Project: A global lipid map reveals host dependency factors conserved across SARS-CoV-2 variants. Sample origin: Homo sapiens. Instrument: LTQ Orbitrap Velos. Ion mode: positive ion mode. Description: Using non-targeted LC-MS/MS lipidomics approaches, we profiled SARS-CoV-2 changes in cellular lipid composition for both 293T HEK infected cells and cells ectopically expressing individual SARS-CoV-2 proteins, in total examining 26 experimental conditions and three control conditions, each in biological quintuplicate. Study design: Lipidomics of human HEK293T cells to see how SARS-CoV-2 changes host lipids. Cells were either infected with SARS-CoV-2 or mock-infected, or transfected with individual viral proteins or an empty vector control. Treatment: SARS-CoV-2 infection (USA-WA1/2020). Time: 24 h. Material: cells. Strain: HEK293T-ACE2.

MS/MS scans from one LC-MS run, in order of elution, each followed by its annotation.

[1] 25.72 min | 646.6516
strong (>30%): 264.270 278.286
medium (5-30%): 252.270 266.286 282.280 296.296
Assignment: ceramide; Cer 43:1;O2; C43H85NO3; [M+H-H2O]+.
Assigned peaks: 252.270: C17H34N+; 264.270: C18H34N+; 266.286: C18H36N+; 278.286: C19H36N+; 282.280: C18H36NO+; 296.296: C19H38NO+

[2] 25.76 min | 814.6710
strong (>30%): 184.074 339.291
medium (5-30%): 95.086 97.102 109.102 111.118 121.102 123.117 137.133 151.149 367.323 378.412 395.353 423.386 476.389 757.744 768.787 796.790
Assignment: Composition C47H93NO7P+; not identified further.
Assigned peaks: 95.086: C7H11+; 97.102: C7H13+; 109.102: C8H13+; 111.118: C8H15+; 121.102: C9H13+; 123.117: C9H15+; 137.133: C10H17+; 151.149: C11H19+; 184.074: C5H15NO4P+; 339.291: C21H39O3+; 367.323: C23H43O3+; 378.412: C26H52N+; 395.353: C25H47O3+; 423.386: C27H51O3+; 476.389: C26H55NO4P+

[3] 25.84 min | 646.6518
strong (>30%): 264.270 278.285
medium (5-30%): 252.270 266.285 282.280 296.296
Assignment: Level 3: Cer 43:1;O2 | C43H85NO3 | [M+H-H2O]+.
Assigned peaks: 252.270: C17H34N+; 264.270: C18H34N+; 266.285: C18H36N+; 278.285: C19H36N+; 282.280: C18H36NO+; 296.296: C19H38NO+

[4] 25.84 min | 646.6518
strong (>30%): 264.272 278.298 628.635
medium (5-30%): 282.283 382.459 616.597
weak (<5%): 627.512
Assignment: [M+H-H2O]+ of Cer 18:1;O2/25:0, C43H85NO3 (rule-based lipid annotation).

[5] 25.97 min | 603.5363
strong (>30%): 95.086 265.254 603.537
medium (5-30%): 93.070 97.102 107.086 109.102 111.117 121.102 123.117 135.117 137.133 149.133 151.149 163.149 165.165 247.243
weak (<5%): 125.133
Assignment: Ion C39H71O4+, likely [M+H-H2O]+ of C39H72O5; structure open. Likely class: Glycerolipids.
Assigned peaks: 93.070: C7H9+; 95.086: C7H11+; 97.102: C7H13+; 107.086: C8H11+; 109.102: C8H13+; 111.117: C8H15+; 121.102: C9H13+; 123.117: C9H15+; 125.133: C9H17+; 135.117: C10H15+; 137.133: C10H17+; 149.133: C11H17+; 151.149: C11H19+; 163.149: C12H19+; 165.165: C12H21+; 247.243: C18H31+; 265.254: C18H33O+; 603.537: C39H71O4+ (precursor)
